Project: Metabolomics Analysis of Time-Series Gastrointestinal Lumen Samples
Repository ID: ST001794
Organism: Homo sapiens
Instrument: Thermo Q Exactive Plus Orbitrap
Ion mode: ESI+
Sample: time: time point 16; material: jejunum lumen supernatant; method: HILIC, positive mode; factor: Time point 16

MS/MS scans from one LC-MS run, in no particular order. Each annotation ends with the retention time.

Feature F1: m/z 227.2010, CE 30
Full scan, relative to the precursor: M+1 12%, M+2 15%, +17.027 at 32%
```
55.0546,0.18 (C4H7+)
57.0339,0.72 (C3H5O+)
57.0702,0.32 (C4H9+)
67.0545,0.19 (C5H7+)
69.0700,0.51 (C5H9+)
71.0492,0.23 (C4H7O+)
71.0855,0.04 (C5H11+)
79.0545,0.05 (C6H7+)
81.0701,0.43 (C6H9+)
83.0859,0.30 (C6H11+)
85.0650,0.65 (C5H9O+)
93.0699,0.19 (C7H9+)
95.0857,0.99 (C7H11+)
97.0644,0.04 (C6H9O+)
97.1014,0.19 (C7H13+)
99.0805,0.18 (C6H11O+)
107.0856,0.27 (C8H11+)
109.1014,0.68 (C8H13+)
111.0805,0.07 (C7H11O+)
111.1170,0.04 (C8H15+)
113.0965,0.08 (C7H13O+)
121.1012,0.44 (C9H13+)
123.1172,0.28 (C9H15+)
125.0602,0.06
127.1118,0.05 (C8H15O+)
135.1174,0.36
137.1330,0.06 (C10H17+ loss of C4H10O2)
139.1121,0.06 (C9H15O+ loss of C5H12O)
149.1327,0.41 (C11H17+ loss of C3H10O2)
151.1485,0.46 (C11H19+ loss of C3H8O2)
153.0548,0.06
167.1435,0.68 (C11H19O+ loss of C3H8O)
174.1362,0.07
191.1799,0.62 (C14H23+ loss of 2 H2O)
209.1903,0.06 (C14H25O+ loss of H2O)
227.2010,1.00 (C14H27O2+ (precursor))
```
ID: Ion C14H27O2+, likely [M+H]+ of C14H26O2; structure open. Estimated probability 0.85. Eluted at 1.0 min.
Candidates for C14H26O2 [M+H]+, with the chance of each: 0.06 oxacyclopentadecan-8-one, O=C1CCCCCCCOCCCCCC1; 0.05 14-hydroxytetradec-9-en-2-one, CC(=O)CCCCCCC=CCCCCO; 0.04 tetradeca-5,9-diene-1,14-diol, OCCCCC=CCCC=CCCCCO; 0.85 something else

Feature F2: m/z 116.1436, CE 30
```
70.0654,0.08
74.0965,0.94 (C4H12N+ loss of C3H6)
89.0804,0.07
98.0967,0.11
116.1436,1.00 (C7H18N+ (precursor))
```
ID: Ion C7H18N+, likely [M+H]+ of C7H17N; structure open. Likely class: Organonitrogen compounds. Estimated probability 0.96. Eluted at 0.2 min.
Candidates for C7H17N [M+H]+, with the chance of each: 0.05 N,N-diethylpropan-2-amine, CCN(CC)C(C)C; 0.05 CCCN(CC)CC; 0.90 something else

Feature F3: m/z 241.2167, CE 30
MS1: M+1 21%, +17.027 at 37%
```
55.0546,0.07 (C4H7+)
57.0339,0.19 (C3H5O+)
57.0701,0.07 (C4H9+)
57.9192,0.02
59.0493,0.02 (C3H7O+)
67.0543,0.10 (C5H7+)
68.0724,0.01
69.0700,0.12 (C5H9+)
71.0491,0.07 (C4H7O+)
73.0649,0.02 (C4H9O+)
81.0700,0.17 (C6H9+)
83.0857,0.12 (C6H11+)
85.0647,0.07 (C5H9O+)
93.0697,0.07 (C7H9+)
95.0857,0.33 (C7H11+)
97.1013,0.10 (C7H13+)
99.0806,0.07 (C6H11O+)
107.0855,0.10 (C8H11+)
109.1014,0.29 (C8H13+)
111.1168,0.03 (C8H15+)
113.0962,0.04 (C7H13O+)
121.1016,0.12 (C9H13+)
123.1172,0.18 (C9H15+)
127.1119,0.03 (C8H15O+)
135.1173,0.14
137.1325,0.02 (C10H17+)
141.1272,0.02 (C9H17O+)
149.1328,0.11
151.1486,0.07 (C11H19+ loss of C4H10O2)
163.1485,0.03 (C12H19+ loss of C3H10O2)
165.1648,0.03 (C12H21+ loss of C3H8O2)
205.1953,0.21 (C15H25+ loss of 2 H2O)
223.2059,0.03 (C15H27O+ loss of H2O)
241.2168,1.00 (C15H29O2+ (precursor))
```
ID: The ion is C15H29O2+. Estimated probability 0.99. Eluted at 1.0 min.

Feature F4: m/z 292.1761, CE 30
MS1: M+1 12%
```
67.0545,0.05 (C5H7+)
95.0857,1.00 (C7H11+)
113.0963,0.08 (C7H13O+)
155.1070,0.17 (C9H15O2+)
215.1283,0.30 (C11H19O4+ loss of C2H7NO2)
```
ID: The ion is C13H26NO6+. Estimated probability 1.00. Eluted at 1.0 min.

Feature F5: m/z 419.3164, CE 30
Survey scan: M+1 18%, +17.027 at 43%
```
57.0702,0.47 (C4H9+)
64.0832,0.04
71.0857,1.00 (C5H11+)
85.1014,0.63 (C6H13+)
125.8338,0.04
127.1488,0.07 (C9H19+)
149.0236,0.90 (C8H5O3+)
199.9106,0.08
```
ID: Formula C26H42O4 ([M+H]+), rings plus double bonds: 6. No structure assigned. Eluted at 1.0 min.

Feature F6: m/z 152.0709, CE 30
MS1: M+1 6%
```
90.0633,0.01
110.0601,0.02 (C6H8NO+ loss of C2H2O)
121.9374,0.01
134.0604,0.14 (C8H8NO+ loss of H2O)
134.0969,0.01
152.0709,1.00 (C8H10NO2+ (precursor))
```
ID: Ion C8H10NO2+, likely [M+H]+ of C8H9NO2; structure open. Estimated probability 0.77. Eluted at 1.0 min.
Candidates for C8H9NO2 [M+H]+, with the chance of each: 0.26 2-Amino-3-methylbenzoic acid, Cc1cccc(C(=O)O)c1N; 0.04 N-Methylanthranilic Acid, CNc1ccccc1C(=O)O; 0.04 5-hydroxy-2,3,3a,7a-tetrahydroisoindol-1-one, O=C1NCC2C=C(O)C=CC12; 0.66 something else

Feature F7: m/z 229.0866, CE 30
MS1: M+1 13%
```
95.0855,0.01
96.0890,0.01
109.1012,0.01
110.1047,0.01
176.1517,0.02
183.0810,0.07 (C13H11O+ loss of CH2O2)
211.0759,0.07 (C14H11O2+ loss of H2O)
214.0631,0.03 (C13H10O3+•)
229.0864,1.00 (C14H13O3+ (precursor))
```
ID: Ion C14H13O3+, likely [M+H]+ of C14H12O3; structure open. Estimated probability 0.91. Eluted at 1.0 min.

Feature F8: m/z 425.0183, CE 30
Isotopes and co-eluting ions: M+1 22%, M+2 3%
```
329.0292,0.03
330.0377,0.23 (C16H10O8+•)
344.0530,0.06
345.0613,1.00 (C17H13O8+ loss of SO3)
425.0182,0.29 (C17H13O11S+ (precursor))
```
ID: Ion C17H13O11S+, likely [M+H]+ of C17H12O11S; structure open. Estimated probability 0.91. Eluted at 1.0 min.
Candidates for C17H12O11S [M+H]+, with the chance of each: 0.11 COc1cc2c(=O)oc3c(OC)c(OS(=O)(=O)O)cc4c(=O)oc(c1OC)c2c34; 0.08 COc1c(-c2ccc(O)c(OS(=O)(=O)O)c2)oc2cc3c(c(O)c2c1=O)OCO3 (in silico); 0.05 COc1c(-c2ccc(OS(=O)(=O)O)c(O)c2)oc2cc3c(c(O)c2c1=O)OCO3 (in silico); 0.76 something else

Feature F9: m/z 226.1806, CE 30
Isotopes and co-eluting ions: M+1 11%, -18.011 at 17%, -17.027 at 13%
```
55.0545,0.10 (C4H7+)
67.0544,0.41 (C5H7+)
69.0701,0.11 (C5H9+)
79.0541,0.10 (C6H7+)
81.0701,0.84 (C6H9+)
83.0854,0.35 (C6H11+)
91.0544,0.07 (C7H7+)
93.0700,0.35 (C7H9+)
95.0856,0.71 (C7H11+)
97.0645,0.09 (C6H9O+)
100.0761,0.07 (C5H10NO+)
105.0701,0.05 (C8H9+)
107.0855,0.52 (C8H11+)
109.1012,0.10 (C8H13+)
111.0801,0.05 (C7H11O+)
111.8983,0.05
114.0920,0.06 (C6H12NO+)
121.1014,0.21 (C9H13+)
131.0857,0.42 (C10H11+ loss of C3H13NO2)
133.1005,0.05
135.1169,0.08 (C10H15+ loss of C3H9NO2)
145.1014,0.06 (C11H13+ loss of C2H11NO2)
147.1166,0.10 (C11H15+ loss of C2H9NO2)
149.1322,0.12 (C11H17+ loss of C2H7NO2)
163.1487,0.47 (C12H19+ loss of CH5NO2)
173.1329,0.87 (C13H17+ loss of 2 H2O + NH3)
180.1747,0.28 (C12H22N+ loss of CH2O2)
191.1433,0.32 (C13H19O+ loss of H2O + NH3)
209.1533,0.29 (C13H21O2+ loss of NH3)
226.1803,1.00 (C13H24NO2+ (precursor))
```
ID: The ion is C13H24NO2+. Estimated probability 1.00. Eluted at 0.4 min.

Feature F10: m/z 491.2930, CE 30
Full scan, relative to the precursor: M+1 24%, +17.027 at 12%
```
57.0702,1.00 (C4H9+)
121.0650,0.03
121.1017,0.03
149.0966,0.35 (C10H13O+)
205.1595,0.09 (C14H21O+)
267.0431,0.21 (C12H12O5P+)
271.1108,0.03
323.1053,0.38 (C16H20O5P+)
379.1680,0.63 (C20H28O5P+)
435.1688,0.03
435.2306,0.66 (C24H36O5P+ loss of C4H8)
491.2933,0.30 (C28H44O5P+ (precursor))
```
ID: Ion C28H44O5P+, likely [M+H]+ of C28H43O5P; structure open. Estimated probability 0.97. Eluted at 0.9 min.

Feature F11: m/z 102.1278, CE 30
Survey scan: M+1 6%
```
53.0029,0.01
57.0703,0.01
58.0655,0.05 (C3H8N+ loss of C3H8)
60.0811,0.35 (C3H10N+ loss of C3H6)
72.0811,0.03 (C4H10N+ loss of C2H6)
74.0603,0.02
74.0965,0.13 (C4H12N+ loss of C2H4)
102.1278,1.00 (C6H16N+ (precursor))
```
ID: The ion is C6H16N+. Likely class: Organonitrogen compounds. Estimated probability 1.00. Eluted at 0.1 min.

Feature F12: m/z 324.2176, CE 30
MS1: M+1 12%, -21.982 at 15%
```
52.9708,0.12
85.0649,0.52 (C5H9O+)
87.0444,0.20 (C4H7O2+)
149.0238,0.28 (C8H5O3+)
162.1423,0.12
200.1483,0.16
203.1431,0.27 (C14H19O+)
227.1340,0.12
229.1597,0.47 (C16H21O+ loss of C2H9NO3)
243.1747,0.62 (C17H23O+ loss of CH7NO3)
244.0984,0.18
247.1706,1.00 (C16H23O2+ loss of C2H7NO2)
247.1953,0.12
261.0586,0.13
271.2064,0.16
289.1805,0.88 (C18H25O3+ loss of H2O + NH3)
289.2150,0.23
```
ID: Ion C18H30NO4+, likely [M+NH4]+ of C18H26O4; structure open. Estimated probability 0.96. Eluted at 1.0 min.

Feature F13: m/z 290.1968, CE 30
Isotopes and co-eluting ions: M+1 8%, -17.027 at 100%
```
57.0703,0.40 (C4H9+)
58.0736,0.06
69.0337,0.11 (C4H5O+)
71.0858,0.26 (C5H11+)
72.0891,0.04
85.0649,0.24 (C5H9O+)
85.1015,0.10 (C6H13+)
86.0683,0.05
86.1051,0.05
89.0600,0.25 (C4H9O2+)
107.0704,0.10 (C4H11O3+)
108.0742,0.05
111.0807,0.10 (C7H11O+)
113.0599,0.05 (C6H9O2+)
115.0391,0.47 (C5H7O3+)
153.1276,0.09 (C10H17O+)
171.1022,1.00 (C9H15O3+)
232.1766,0.05
242.2483,0.18
272.2102,0.21
273.1727,0.09
```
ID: The ion is C14H28NO5+. Another ion of the same compound would help confirm this. Estimated probability 0.97. Eluted at 1.0 min.

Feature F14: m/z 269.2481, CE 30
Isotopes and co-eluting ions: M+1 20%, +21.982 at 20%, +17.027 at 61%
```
55.0546,0.15 (C4H7+)
57.0339,0.22 (C3H5O+)
57.0703,0.19 (C4H9+)
67.0543,0.05 (C5H7+)
69.0701,0.64 (C5H9+)
71.0492,0.05 (C4H7O+)
71.0856,0.06 (C5H11+)
81.0699,0.29 (C6H9+)
83.0857,0.45 (C6H11+)
85.0650,0.21 (C5H9O+)
85.1011,0.05 (C6H13+)
93.0702,0.04 (C7H9+)
95.0857,0.53 (C7H11+)
97.1015,0.30 (C7H13+)
99.0805,0.06 (C6H11O+)
107.0855,0.15 (C8H11+)
109.1014,1.00 (C8H13+)
111.1171,0.23 (C8H15+)
121.1012,0.17 (C9H13+)
123.1171,0.69 (C9H15+)
125.0956,0.03 (C8H13O+)
127.1120,0.25 (C8H15O+)
135.1171,0.22 (C10H15+)
137.1328,0.44 (C10H17+)
149.1333,0.25
151.1485,0.18 (C11H19+)
163.1494,0.23
163.1619,0.04
167.8870,0.03
177.1638,0.11
179.1790,0.04 (C13H23+ loss of C4H10O2)
191.1795,0.26 (C14H23+ loss of C3H10O2)
193.1948,0.05
233.2270,0.38 (C17H29+ loss of 2 H2O)
251.2365,0.05
269.2485,0.81 (C17H33O2+ (precursor))
```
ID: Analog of FA 16:1; mass difference +14.0157, +CH2. Ion C17H33O2+, neutral C17H32O2. Likely change: one more CH2 (methylated form or homolog). Treat the relationship as a lead only. Eluted at 1.0 min.

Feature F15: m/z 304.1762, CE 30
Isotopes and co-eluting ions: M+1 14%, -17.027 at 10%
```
69.0336,0.03
113.0599,1.00 (C6H9O2+)
167.1431,0.07 (C11H19O+)
227.1644,0.06 (C13H23O3+ loss of CH3NO3)
```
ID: The ion is C14H26NO6+. Estimated probability 1.00. Eluted at 1.0 min.

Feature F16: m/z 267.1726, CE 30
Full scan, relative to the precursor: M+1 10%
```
57.0702,0.02
98.9844,1.00 (H4O4P+)
116.9951,0.03
155.0471,0.10 (C4H12O4P+)
211.1102,0.03
```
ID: [M+H]+ of C12H27O4P: Tributyl phosphate, CCCCOP(=O)(OCCCC)OCCCC. Estimated probability 0.92. Eluted at 1.0 min.
Candidates for C12H27O4P [M+H]+, with the chance of each: 0.92 Tributyl phosphate, CCCCOP(=O)(OCCCC)OCCCC; 0.08 something else

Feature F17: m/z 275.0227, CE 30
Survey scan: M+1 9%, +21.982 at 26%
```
131.0492,0.19 (C9H7O+)
149.0600,1.00 (C9H9O2+)
167.0704,0.23 (C9H11O3+)
177.0543,0.04
195.0655,0.14 (C10H11O4+ loss of SO3)
229.0169,0.18 (C9H9O5S+ loss of CH2O2)
275.0237,0.15 (C10H11O7S+ (precursor))
```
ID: Tentative composition C10H11O7S+. Estimated probability 0.73. Eluted at 0.9 min.

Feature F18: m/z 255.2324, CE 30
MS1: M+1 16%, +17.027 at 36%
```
55.0546,0.06 (C4H7+)
57.0339,0.36 (C3H5O+)
57.0702,0.22 (C4H9+)
67.0544,0.14 (C5H7+)
69.0702,0.29 (C5H9+)
71.0492,0.06 (C4H7O+)
71.0857,0.07 (C5H11+)
81.0701,0.33 (C6H9+)
83.0855,0.27 (C6H11+)
85.0649,0.23 (C5H9O+)
93.0698,0.06 (C7H9+)
95.0857,0.66 (C7H11+)
97.1013,0.21 (C7H13+)
99.0806,0.05 (C6H11O+)
107.0858,0.06 (C8H11+)
109.1013,0.61 (C8H13+)
113.0960,0.08 (C7H13O+)
121.1013,0.06 (C9H13+)
123.1169,0.35 (C9H15+)
131.0855,0.04
133.1011,0.04 (C10H13+)
135.1166,0.13 (C10H15+)
137.1331,0.16 (C10H17+)
141.1275,0.05 (C9H17O+)
149.0597,0.04
149.1329,0.19
163.1478,0.13
165.1641,0.14 (C12H21+ loss of C4H10O2)
174.1735,0.03
179.1798,0.22 (C13H23+ loss of C3H8O2)
191.1799,0.05 (C14H23+ loss of C2H8O2)
193.1963,0.04 (C14H25+ loss of C2H6O2)
197.1895,0.04
219.2119,0.27 (C16H27+ loss of 2 H2O)
237.2221,0.13 (C16H29O+ loss of H2O)
255.2340,1.00 (C16H31O2+ (precursor))
```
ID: The ion is C16H31O2+. Estimated probability 1.00. Eluted at 1.0 min.
